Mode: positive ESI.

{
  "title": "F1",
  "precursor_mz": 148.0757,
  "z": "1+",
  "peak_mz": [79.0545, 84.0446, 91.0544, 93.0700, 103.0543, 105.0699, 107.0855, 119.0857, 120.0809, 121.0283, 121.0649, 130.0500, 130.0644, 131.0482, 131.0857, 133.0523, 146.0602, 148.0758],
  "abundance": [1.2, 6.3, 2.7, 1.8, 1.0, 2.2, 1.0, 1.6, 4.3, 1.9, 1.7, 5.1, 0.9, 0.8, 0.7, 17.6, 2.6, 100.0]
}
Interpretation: Ion formula C9H10NO+; adduct and structure open. Estimated probability 1.00. Observed at 2.5 min.
Annotated peaks: 79.0545: C6H7+ loss of C3H3NO | 84.0446: C4H6NO+ loss of C5H4 | 91.0544: C7H7+ loss of C2H3NO | 93.0700: C7H9+ loss of C2HNO | 103.0543: C8H7+ loss of CH3NO | 105.0699: C8H9+ loss of HNCO | 120.0809: C8H10N+ loss of CO | 121.0649: C8H9O+ loss of HCN | 130.0644: C9H8N+ loss of H2O | 133.0523: C8H7NO+• | 148.0758: precursor

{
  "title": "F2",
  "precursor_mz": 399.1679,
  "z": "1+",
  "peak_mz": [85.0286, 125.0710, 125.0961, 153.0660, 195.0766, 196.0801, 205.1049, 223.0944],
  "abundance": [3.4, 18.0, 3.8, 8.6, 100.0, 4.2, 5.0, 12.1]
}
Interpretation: Likely formula C20H22N4O5 ([M+H]+, ion C20H23N4O5+). Class: Carboxylic acids and derivatives. Estimated probability 0.98. Observed at 2.6 min.
Annotated peaks: 125.0710: C6H9N2O+ | 153.0660: C7H9N2O2+ | 195.0766: C9H11N2O3+ | 223.0944: C10H13N3O3+•
Ranked candidates for C20H22N4O5 [M+H]+: O=C(CC1NC(=O)C2CCCN2C1=O)NC(Cc1c[nH]c2ccccc12)C(=O)O (in silico) (21%) | something else (79%)

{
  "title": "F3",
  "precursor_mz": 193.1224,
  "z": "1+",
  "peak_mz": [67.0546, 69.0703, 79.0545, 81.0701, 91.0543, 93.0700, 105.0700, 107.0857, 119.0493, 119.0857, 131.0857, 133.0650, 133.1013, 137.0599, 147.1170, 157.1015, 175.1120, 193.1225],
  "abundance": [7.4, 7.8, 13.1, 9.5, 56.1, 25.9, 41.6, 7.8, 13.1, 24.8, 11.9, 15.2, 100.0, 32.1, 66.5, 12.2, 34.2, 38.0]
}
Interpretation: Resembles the [M+H-H2O]+ spectrum of 5-(6-Methyl-6-hydroxyheptyl)furan-2(5H)-one (CC(C)(O)CCCCCC1C=CC(=O)O1, m/z 195.1380); the precursor differs by -H2. (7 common, 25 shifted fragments) Ion formula C12H17O2+. The scaffold is a hypothesis. Observed at 2.7 min.
Annotated peaks: 67.0546: C5H7+ loss of C7H10O2 | 69.0703: C5H9+ loss of C7H8O2 | 79.0545: C6H7+ loss of C6H10O2 | 81.0701: C6H9+ loss of C6H8O2 | 91.0543: C7H7+ loss of C5H10O2 | 93.0700: C7H9+ loss of C5H8O2 | 105.0700: C8H9+ loss of C4H8O2 | 107.0857: C8H11+ loss of C4H6O2 | 119.0493: C8H7O+ loss of C4H10O | 119.0857: C9H11+ loss of C3H6O2 | 131.0857: C10H11+ loss of C2H6O2 | 133.0650: C9H9O+ loss of C3H8O | 133.1013: C10H13+ loss of C2H4O2 | 137.0599: C8H9O2+ loss of C4H8 | 147.1170: C11H15+ loss of CH2O2 | 157.1015: C12H13+ loss of 2 H2O | 175.1120: C12H15O+ loss of H2O | 193.1225: precursor

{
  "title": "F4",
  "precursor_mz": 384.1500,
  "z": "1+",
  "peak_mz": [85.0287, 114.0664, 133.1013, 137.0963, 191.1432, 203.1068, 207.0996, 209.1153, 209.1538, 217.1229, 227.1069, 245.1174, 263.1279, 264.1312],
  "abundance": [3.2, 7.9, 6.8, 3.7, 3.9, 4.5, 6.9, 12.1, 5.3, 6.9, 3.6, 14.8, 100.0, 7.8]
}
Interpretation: No confident match or formula. Observed at 2.7 min.

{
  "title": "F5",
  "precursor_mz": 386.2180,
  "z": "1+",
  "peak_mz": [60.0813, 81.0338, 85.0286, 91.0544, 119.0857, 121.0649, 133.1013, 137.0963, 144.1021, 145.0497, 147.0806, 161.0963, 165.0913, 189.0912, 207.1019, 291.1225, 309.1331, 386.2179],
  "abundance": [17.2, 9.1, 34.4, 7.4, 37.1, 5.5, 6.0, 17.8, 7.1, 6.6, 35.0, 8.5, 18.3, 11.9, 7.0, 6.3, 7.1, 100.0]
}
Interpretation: Likely formula C19H31NO7 ([M+H]+, ion C19H32NO7+). Class: Fatty Acyls. Estimated probability 0.91. Observed at 2.4 min.
Annotated peaks: 60.0813: C3H10N+ | 81.0338: C5H5O+ | 85.0286: C4H5O2+ | 91.0544: C7H7+ | 119.0857: C9H11+ | 121.0649: C8H9O+ | 133.1013: C10H13+ | 137.0963: C9H13O+ | 144.1021: C7H14NO2+ | 145.0497: C6H9O4+ | 147.0806: C10H11O+ | 161.0963: C11H13O+ | 165.0913: C10H13O2+ | 189.0912: C12H13O2+ loss of C7H19NO5 | 207.1019: C12H15O3+ loss of C7H17NO4 | 291.1225: C16H19O5+ loss of C3H13NO2 | 309.1331: C16H21O6+ loss of C3H11NO | 386.2179: precursor

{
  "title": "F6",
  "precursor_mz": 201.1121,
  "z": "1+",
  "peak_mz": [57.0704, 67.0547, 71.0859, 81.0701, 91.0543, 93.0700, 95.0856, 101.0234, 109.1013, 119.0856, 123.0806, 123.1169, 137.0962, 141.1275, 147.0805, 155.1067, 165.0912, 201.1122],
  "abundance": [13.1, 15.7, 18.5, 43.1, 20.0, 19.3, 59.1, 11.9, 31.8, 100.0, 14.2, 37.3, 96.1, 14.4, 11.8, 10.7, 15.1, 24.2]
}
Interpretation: Level 3: related to the [M+H]+ ion of Dodecanedioic acid, O=C(O)CCCCCCCCCCC(=O)O, with -C2H6 (-30.0470 Da). (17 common, 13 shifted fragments) That gives C10H16O4 ([M+H]+). The scaffold is a hypothesis. Observed at 2.5 min.
Annotated peaks: 57.0704: C4H9+ loss of C6H8O4 | 67.0547: C5H7+ loss of C5H10O4 | 71.0859: C5H11+ loss of C5H6O4 | 81.0701: C6H9+ loss of C4H8O4 | 91.0543: C7H7+ loss of C3H10O4 | 93.0700: C7H9+ loss of C3H8O4 | 95.0856: C7H11+ loss of C3H6O4 | 109.1013: C8H13+ loss of C2H4O4 | 119.0856: C9H11+ loss of CH6O4 | 123.1169: C9H15+ loss of CH2O4 | 137.0962: C9H13O+ loss of CH2O2 + H2O | 147.0805: C10H11O+ loss of 3 H2O | 155.1067: C9H15O2+ loss of CH2O2 | 165.0912: C10H13O2+ loss of 2 H2O | 201.1122: precursor

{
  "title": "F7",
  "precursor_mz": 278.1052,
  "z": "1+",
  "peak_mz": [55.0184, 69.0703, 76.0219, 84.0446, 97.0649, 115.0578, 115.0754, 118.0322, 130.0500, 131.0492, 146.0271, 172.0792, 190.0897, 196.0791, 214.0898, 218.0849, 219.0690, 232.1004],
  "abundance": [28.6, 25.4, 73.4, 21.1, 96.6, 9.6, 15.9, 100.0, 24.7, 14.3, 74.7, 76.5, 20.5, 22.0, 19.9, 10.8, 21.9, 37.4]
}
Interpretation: Likely formula C11H19NO5S ([M+H]+, ion C11H20NO5S+). Class: Carboxylic acids and derivatives. Estimated probability 1.00. Observed at 2.5 min.
Annotated peaks: 55.0184: C3H3O+ | 69.0703: C5H9+ | 76.0219: C2H6NS+ | 84.0446: C4H6NO+ loss of C7H14O4S | 97.0649: C6H9O+ loss of C5H11NO4S | 115.0578: C6H11S+ loss of C5H9NO5 | 115.0754: C6H11O2+ loss of C5H9NO3S | 118.0322: C4H8NOS+ loss of C7H12O4 | 130.0500: C5H8NO3+ loss of C6H12O2S | 131.0492: C9H7O+ loss of C2H13NO4S | 146.0271: C5H8NO2S+ loss of C6H12O3 | 172.0792: C8H14NOS+ loss of C3H6O4 | 190.0897: C8H16NO2S+ loss of C3H4O3 | 196.0791: C10H14NOS+ loss of CH6O4 | 214.0898: C10H16NO2S+ loss of CH2O2 + H2O | 218.0849: C9H16NO3S+ loss of C2H4O2 | 219.0690: C9H15O4S+ loss of C2H5NO | 232.1004: C10H18NO3S+ loss of CH2O2
Ranked candidates for C11H19NO5S [M+H]+: 6-(2-acetamido-2-carboxyethyl)sulfanylhexanoic acid, CC(=O)NC(CSCCCCCC(=O)O)C(=O)O (12%) | CCCC(CC(=O)O)SCC(NC(C)=O)C(=O)O (in silico) (12%) | something else (76%)

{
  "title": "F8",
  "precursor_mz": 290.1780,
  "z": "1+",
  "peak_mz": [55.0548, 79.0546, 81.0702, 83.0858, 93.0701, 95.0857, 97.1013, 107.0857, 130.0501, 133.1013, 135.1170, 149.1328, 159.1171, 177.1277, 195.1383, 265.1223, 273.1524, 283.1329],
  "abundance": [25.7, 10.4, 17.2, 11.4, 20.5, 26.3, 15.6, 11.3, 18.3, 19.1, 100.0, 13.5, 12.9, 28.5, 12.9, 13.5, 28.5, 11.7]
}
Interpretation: Likely formula C14H24O3S ([M+NH4]+, ion C14H28NO3S+). Estimated probability 0.74. Observed at 2.7 min.
Annotated peaks: 55.0548: C4H7+ | 79.0546: C6H7+ | 81.0702: C6H9+ | 83.0858: C6H11+ | 93.0701: C7H9+ loss of C7H19NO3S | 95.0857: C7H11+ loss of C7H17NO3S | 97.1013: C7H13+ loss of C7H15NO3S | 107.0857: C8H11+ loss of C6H17NO3S | 133.1013: C10H13+ loss of C4H15NO3S | 135.1170: C10H15+ loss of C4H13NO3S | 149.1328: C11H17+ loss of C3H11NO3S | 159.1171: C12H15+ loss of C2H13NO3S | 177.1277: C12H17O+ loss of C2H11NO2S | 195.1383: C12H19O2+ loss of C2H9NOS | 273.1524: C14H25O3S+ loss of NH3

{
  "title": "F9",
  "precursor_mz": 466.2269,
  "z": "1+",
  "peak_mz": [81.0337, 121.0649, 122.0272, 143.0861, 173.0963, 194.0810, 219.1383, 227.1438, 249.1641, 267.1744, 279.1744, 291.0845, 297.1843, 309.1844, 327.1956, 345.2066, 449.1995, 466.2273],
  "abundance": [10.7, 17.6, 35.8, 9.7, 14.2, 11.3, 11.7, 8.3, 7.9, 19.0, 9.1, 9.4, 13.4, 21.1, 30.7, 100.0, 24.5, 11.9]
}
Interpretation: Likely formula C24H35NO6S ([M+H]+, ion C24H36NO6S+). Class: Steroids and steroid derivatives. Estimated probability 0.92. Observed at 2.4 min.
Annotated peaks: 81.0337: C5H5O+ | 121.0649: C8H9O+ | 122.0272: C3H8NO2S+ | 143.0861: C11H11+ | 173.0963: C12H13O+ | 194.0810: C10H12NO3+ | 219.1383: C14H19O2+ | 227.1438: C16H19O+ | 249.1641: C19H21+ | 267.1744: C19H23O+ loss of C5H13NO5S | 279.1744: C20H23O+ loss of C4H13NO5S | 297.1843: C20H25O2+ loss of C4H11NO4S | 309.1844: C21H25O2+ loss of C3H11NO4S | 327.1956: C21H27O3+ loss of C3H9NO3S | 345.2066: C21H29O4+ loss of C3H7NO2S | 449.1995: C24H33O6S+ loss of NH3 | 466.2273: precursor

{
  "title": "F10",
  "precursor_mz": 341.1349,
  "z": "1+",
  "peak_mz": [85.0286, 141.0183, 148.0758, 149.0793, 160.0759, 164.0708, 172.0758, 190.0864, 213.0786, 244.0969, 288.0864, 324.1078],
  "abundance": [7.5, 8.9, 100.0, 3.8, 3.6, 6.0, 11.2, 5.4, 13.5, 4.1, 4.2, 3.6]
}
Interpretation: Likely formula C15H17NO7 ([M+NH4]+, ion C15H21N2O7+). Estimated probability 1.00. Observed at 2.5 min.
Annotated peaks: 85.0286: C4H5O2+ | 141.0183: C6H5O4+ | 148.0758: C9H10NO+ loss of C6H11NO6 | 164.0708: C9H10NO2+ loss of C6H11NO5 | 172.0758: C11H10NO+ loss of C4H11NO6 | 190.0864: C11H12NO2+ loss of C4H9NO5 | 213.0786: C13H11NO2+• | 244.0969: C14H14NO3+ loss of CH7NO4 | 288.0864: C15H14NO5+ loss of 2 H2O + NH3

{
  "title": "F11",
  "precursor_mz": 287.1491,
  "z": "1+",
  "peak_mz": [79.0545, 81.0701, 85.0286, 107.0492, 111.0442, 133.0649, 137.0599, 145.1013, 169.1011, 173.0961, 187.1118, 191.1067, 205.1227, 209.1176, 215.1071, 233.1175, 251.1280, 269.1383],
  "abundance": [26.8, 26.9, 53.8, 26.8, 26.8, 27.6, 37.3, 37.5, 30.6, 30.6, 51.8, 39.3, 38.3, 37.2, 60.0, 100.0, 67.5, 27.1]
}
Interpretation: Formula only (level 4): C14H22O6, [M+H]+. Observed at 2.6 min.
Annotated peaks: 79.0545: C6H7+ | 81.0701: C6H9+ | 85.0286: C4H5O2+ | 107.0492: C7H7O+ loss of C7H16O5 | 111.0442: C6H7O2+ loss of C8H16O4 | 133.0649: C9H9O+ loss of C5H14O5 | 137.0599: C8H9O2+ loss of C6H14O4 | 145.1013: C11H13+ loss of C3H10O6 | 169.1011: C13H13+ loss of CH10O6 | 173.0961: C12H13O+ loss of C2H10O5 | 187.1118: C13H15O+ loss of CH8O5 | 191.1067: C12H15O2+ loss of C2H8O4 | 205.1227: C13H17O2+ loss of CH6O4 | 209.1176: C12H17O3+ loss of C2H6O3 | 215.1071: C14H15O2+ loss of H8O4 | 233.1175: C14H17O3+ loss of 3 H2O | 251.1280: C14H19O4+ loss of 2 H2O | 269.1383: C14H21O5+ loss of H2O

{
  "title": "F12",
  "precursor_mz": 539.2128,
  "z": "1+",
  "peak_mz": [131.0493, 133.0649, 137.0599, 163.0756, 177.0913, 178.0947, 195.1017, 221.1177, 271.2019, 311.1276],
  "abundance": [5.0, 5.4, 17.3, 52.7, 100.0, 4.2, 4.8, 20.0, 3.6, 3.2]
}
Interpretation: Likely formula C26H34O12 ([M+H]+, ion C26H35O12+). Estimated probability 0.99. Observed at 2.4 min.
Annotated peaks: 131.0493: C9H7O+ | 133.0649: C9H9O+ | 137.0599: C8H9O2+ | 163.0756: C10H11O2+ | 177.0913: C11H13O2+ | 195.1017: C11H15O3+ | 221.1177: C13H17O3+

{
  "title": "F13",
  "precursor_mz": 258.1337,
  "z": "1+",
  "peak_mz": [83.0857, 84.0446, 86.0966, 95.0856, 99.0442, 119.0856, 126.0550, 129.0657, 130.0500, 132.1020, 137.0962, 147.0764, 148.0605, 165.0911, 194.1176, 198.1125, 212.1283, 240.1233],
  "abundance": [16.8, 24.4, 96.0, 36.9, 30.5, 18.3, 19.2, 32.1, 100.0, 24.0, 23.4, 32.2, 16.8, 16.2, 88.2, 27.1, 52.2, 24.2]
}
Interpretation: Likely formula C12H19NO5 ([M+H]+, ion C12H20NO5+). Class: Carboxylic acids and derivatives. Estimated probability 0.96. Observed at 2.6 min.
Annotated peaks: 83.0857: C6H11+ loss of C6H9NO5 | 84.0446: C4H6NO+ loss of C8H14O4 | 86.0966: C5H12N+ loss of C7H8O5 | 95.0856: C7H11+ loss of C5H9NO5 | 99.0442: C5H7O2+ loss of C7H13NO3 | 119.0856: C9H11+ loss of C3H9NO5 | 126.0550: C6H8NO2+ loss of C6H12O3 | 130.0500: C5H8NO3+ loss of C7H12O2 | 132.1020: C6H14NO2+ loss of C6H6O3 | 137.0962: C9H13O+ loss of C3H7NO4 | 148.0605: C5H10NO4+ loss of C7H10O | 165.0911: C10H13O2+ loss of C2H7NO3 | 194.1176: C11H16NO2+ loss of CH2O2 + H2O | 198.1125: C10H16NO3+ loss of C2H4O2 | 212.1283: C11H18NO3+ loss of CH2O2 | 240.1233: C12H18NO4+ loss of H2O
Ranked candidates for C12H19NO5 [M+H]+: 2-[[(E)-hept-2-enoyl]amino]pentanedioic acid, CCCCC=CC(=O)NC(CCC(=O)O)C(=O)O (18%) | CCC(C)C(NC(=O)CC=CCC(=O)O)C(=O)O (in silico) (3%) | something else (79%)

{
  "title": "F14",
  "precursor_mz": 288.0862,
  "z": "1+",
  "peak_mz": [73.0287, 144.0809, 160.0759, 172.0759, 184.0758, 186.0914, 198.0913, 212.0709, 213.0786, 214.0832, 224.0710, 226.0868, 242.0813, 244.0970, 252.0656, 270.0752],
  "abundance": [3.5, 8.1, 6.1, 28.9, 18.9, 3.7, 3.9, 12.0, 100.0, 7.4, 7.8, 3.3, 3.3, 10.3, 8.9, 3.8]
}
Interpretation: Likely formula C15H13NO5 ([M+H]+, ion C15H14NO5+). Estimated probability 0.78. Observed at 2.5 min.
Annotated peaks: 144.0809: C10H10N+ loss of C5H4O5 | 160.0759: C10H10NO+ loss of C5H4O4 | 172.0759: C11H10NO+ loss of C4H4O4 | 184.0758: C12H10NO+ loss of C3H4O4 | 212.0709: C13H10NO2+ loss of C2H4O3 | 213.0786: C13H11NO2+• | 224.0710: C14H10NO2+ loss of CH2O2 + H2O | 244.0970: C14H14NO3+ loss of CO2 | 252.0656: C15H10NO3+ loss of 2 H2O

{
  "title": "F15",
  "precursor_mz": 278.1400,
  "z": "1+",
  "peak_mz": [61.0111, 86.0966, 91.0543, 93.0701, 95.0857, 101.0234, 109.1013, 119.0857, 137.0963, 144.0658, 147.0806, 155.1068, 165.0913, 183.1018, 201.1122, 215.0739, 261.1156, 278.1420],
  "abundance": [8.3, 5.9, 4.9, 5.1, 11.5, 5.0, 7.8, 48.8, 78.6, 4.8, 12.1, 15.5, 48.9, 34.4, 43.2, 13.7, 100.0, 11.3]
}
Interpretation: Likely formula C12H20O4S ([M+NH4]+, ion C12H24NO4S+). Estimated probability 0.97. Observed at 2.3 min.
Annotated peaks: 61.0111: C2H5S+ | 91.0543: C7H7+ loss of C5H17NO4S | 93.0701: C7H9+ loss of C5H15NO4S | 95.0857: C7H11+ loss of C5H13NO4S | 101.0234: C4H5O3+ loss of C8H19NOS | 109.1013: C8H13+ loss of C4H11NO4S | 119.0857: C9H11+ loss of C3H13NO4S | 137.0963: C9H13O+ loss of C3H11NO3S | 147.0806: C10H11O+ loss of C2H13NO3S | 155.1068: C9H15O2+ loss of C3H9NO2S | 165.0913: C10H13O2+ loss of C2H11NO2S | 183.1018: C10H15O3+ loss of C2H9NOS | 201.1122: C10H17O4+ loss of C2H7NS | 215.0739: C10H15O3S+ loss of C2H9NO | 261.1156: C12H21O4S+ loss of NH3 | 278.1420: precursor

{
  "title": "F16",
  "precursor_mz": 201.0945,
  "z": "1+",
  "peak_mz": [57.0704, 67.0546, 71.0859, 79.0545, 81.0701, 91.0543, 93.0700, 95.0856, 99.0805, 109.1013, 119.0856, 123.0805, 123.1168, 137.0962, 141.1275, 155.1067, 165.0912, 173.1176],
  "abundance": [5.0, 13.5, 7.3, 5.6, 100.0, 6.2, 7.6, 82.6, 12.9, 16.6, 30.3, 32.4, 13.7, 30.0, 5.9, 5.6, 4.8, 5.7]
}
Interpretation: Ion formula C10H17O2S+; adduct and structure open. Estimated probability 0.96. Observed at 2.5 min.
Annotated peaks: 57.0704: C4H9+ loss of C6H8O2S | 67.0546: C5H7+ loss of C5H10O2S | 71.0859: C5H11+ loss of C5H6O2S | 79.0545: C6H7+ loss of C4H10O2S | 81.0701: C6H9+ loss of C4H8O2S | 91.0543: C7H7+ loss of C3H10O2S | 93.0700: C7H9+ loss of C3H8O2S | 95.0856: C7H11+ loss of C3H6O2S | 99.0805: C6H11O+ loss of C4H6OS | 109.1013: C8H13+ loss of C2H4O2S | 119.0856: C9H11+ loss of CH6O2S | 123.0805: C8H11O+ loss of C2H6OS | 123.1168: C9H15+ loss of CH2O2S | 137.0962: C9H13O+ loss of CH4OS | 141.1275: C9H17O+ loss of COS | 155.1067: C9H15O2+ loss of CH2S | 165.0912: C10H13O2+ loss of H4S

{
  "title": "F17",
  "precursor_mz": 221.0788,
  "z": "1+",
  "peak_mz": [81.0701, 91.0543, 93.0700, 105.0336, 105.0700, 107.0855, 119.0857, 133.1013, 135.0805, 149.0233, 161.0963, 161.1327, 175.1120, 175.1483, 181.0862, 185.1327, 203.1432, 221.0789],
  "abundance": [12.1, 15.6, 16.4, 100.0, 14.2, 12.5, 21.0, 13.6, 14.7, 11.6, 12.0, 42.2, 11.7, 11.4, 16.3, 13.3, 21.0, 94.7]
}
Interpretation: Likely formula C10H14O4 ([M+Na]+, ion C10H14NaO4+). Another ion of the same compound would help confirm this. Estimated probability 0.91. Observed at 2.6 min.
Annotated peaks: 81.0701: C6H9+ loss of C4H5NaO4 | 91.0543: C7H7+ loss of C3H7NaO4 | 93.0700: C7H9+ loss of C3H5NaO4 | 105.0336: C7H5O+ loss of C3H9NaO3 | 105.0700: C8H9+ loss of C2H5NaO4 | 107.0855: C8H11+ loss of C2H3NaO4 | 119.0857: C9H11+ loss of CH3NaO4 | 135.0805: C9H11O+ loss of CH3NaO3 | 181.0862: C10H13O3+ loss of HNaO | 221.0789: precursor

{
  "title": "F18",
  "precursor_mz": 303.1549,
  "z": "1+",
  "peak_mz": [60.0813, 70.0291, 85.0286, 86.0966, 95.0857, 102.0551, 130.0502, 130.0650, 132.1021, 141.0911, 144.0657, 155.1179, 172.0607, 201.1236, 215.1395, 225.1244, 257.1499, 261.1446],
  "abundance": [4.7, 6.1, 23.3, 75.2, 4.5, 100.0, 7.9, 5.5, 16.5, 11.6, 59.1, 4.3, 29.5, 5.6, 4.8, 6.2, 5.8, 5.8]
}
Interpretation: Likely formula C13H22N2O6 ([M+H]+, ion C13H23N2O6+). Class: Carboxylic acids and derivatives. Estimated probability 0.89. Observed at 2.3 min.
Annotated peaks: 60.0813: C3H10N+ | 70.0291: C3H4NO+ | 85.0286: C4H5O2+ | 86.0966: C5H12N+ | 95.0857: C7H11+ | 102.0551: C4H8NO2+ | 130.0502: C5H8NO3+ loss of C8H15NO3 | 130.0650: C9H8N+ loss of C4H15NO6 | 132.1021: C6H14NO2+ loss of C7H9NO4 | 141.0911: C8H13O2+ loss of C5H10N2O4 | 144.0657: C6H10NO3+ loss of C7H13NO3 | 155.1179: C8H15N2O+ loss of C5H8O5 | 172.0607: C7H10NO4+ loss of C6H13NO2 | 201.1236: C9H17N2O3+ loss of C4H6O3 | 215.1395: C10H19N2O3+ loss of C3H4O3 | 225.1244: C11H17N2O3+ loss of C2H6O3 | 257.1499: C12H21N2O4+ loss of CH2O2 | 261.1446: C11H21N2O5+ loss of C2H2O

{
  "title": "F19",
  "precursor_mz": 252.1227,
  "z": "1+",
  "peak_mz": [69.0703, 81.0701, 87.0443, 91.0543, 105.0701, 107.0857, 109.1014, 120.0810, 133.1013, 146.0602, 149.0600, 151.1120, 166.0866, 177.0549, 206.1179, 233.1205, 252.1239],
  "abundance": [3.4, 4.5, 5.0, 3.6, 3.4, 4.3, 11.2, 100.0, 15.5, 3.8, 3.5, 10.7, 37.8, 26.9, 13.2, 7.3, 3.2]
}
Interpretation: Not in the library, but it fragments like Phe-C4:0 (CCCC(=O)NC(Cc1ccccc1)C(=O)O) offset by +15.9949 = +O. 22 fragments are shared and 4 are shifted. Likely C13H17NO4, observed as [M+H]+. The formula is firmer than the structure. Observed at 2.3 min.
Annotated peaks: 69.0703: C5H9+ loss of C8H9NO4 | 81.0701: C6H9+ loss of C7H9NO4 | 87.0443: C4H7O2+ loss of C9H11NO2 | 91.0543: C7H7+ loss of C6H11NO4 | 105.0701: C8H9+ loss of C5H9NO4 | 107.0857: C8H11+ loss of C5H7NO4 | 109.1014: C8H13+ loss of C5H5NO4 | 120.0810: C8H10N+ loss of C5H8O4 | 133.1013: C10H13+ loss of C3H5NO4 | 149.0600: C9H9O2+ loss of C4H9NO2 | 151.1120: C10H15O+ loss of C3H3NO3 | 166.0866: C9H12NO2+ loss of C4H6O2 | 177.0549: C10H9O3+ loss of C3H9NO | 206.1179: C12H16NO2+ loss of CH2O2 | 252.1239: precursor

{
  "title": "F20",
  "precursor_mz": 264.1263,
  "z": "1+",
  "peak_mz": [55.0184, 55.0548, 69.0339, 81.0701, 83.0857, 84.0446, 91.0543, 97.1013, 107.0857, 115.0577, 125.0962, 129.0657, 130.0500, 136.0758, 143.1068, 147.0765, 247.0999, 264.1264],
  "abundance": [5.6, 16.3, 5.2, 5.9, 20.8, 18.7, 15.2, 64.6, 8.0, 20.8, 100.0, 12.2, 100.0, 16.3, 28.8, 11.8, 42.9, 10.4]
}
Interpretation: Likely formula C11H21NO4S ([M+H]+, ion C11H22NO4S+). Class: Carboxylic acids and derivatives. Estimated probability 0.99. Observed at 2.6 min.
Annotated peaks: 55.0184: C3H3O+ | 55.0548: C4H7+ | 69.0339: C4H5O+ loss of C7H17NO3S | 81.0701: C6H9+ loss of C5H13NO4S | 83.0857: C6H11+ loss of C5H11NO4S | 84.0446: C4H6NO+ loss of C7H16O3S | 91.0543: C7H7+ loss of C4H15NO4S | 97.1013: C7H13+ loss of C4H9NO4S | 107.0857: C8H11+ loss of C3H11NO4S | 115.0577: C6H11S+ loss of C5H11NO4 | 125.0962: C8H13O+ loss of C3H9NO3S | 130.0500: C5H8NO3+ loss of C6H14OS | 136.0758: C8H10NO+ loss of C3H12O3S | 143.1068: C8H15O2+ loss of C3H7NO2S | 247.0999: C11H19O4S+ loss of NH3 | 264.1264: precursor
Ranked candidates for C11H21NO4S [M+H]+: CCCCCC(CC(=O)O)SCC(N)C(=O)O (in silico) (13%) | 8-(2-amino-2-carboxyethyl)sulfanyloctanoic acid, NC(CSCCCCCCCC(=O)O)C(=O)O (10%) | something else (77%)

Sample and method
Species: Homo sapiens
MS platform: Q Exactive
Study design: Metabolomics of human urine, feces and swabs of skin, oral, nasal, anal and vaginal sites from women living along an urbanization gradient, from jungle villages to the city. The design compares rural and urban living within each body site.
Extract: methanol
Material: urine
Method: C18 positive ESI, Q Exactive
Clinical group: healthy
Title: Amerindians UrbanizationGradient
Accession: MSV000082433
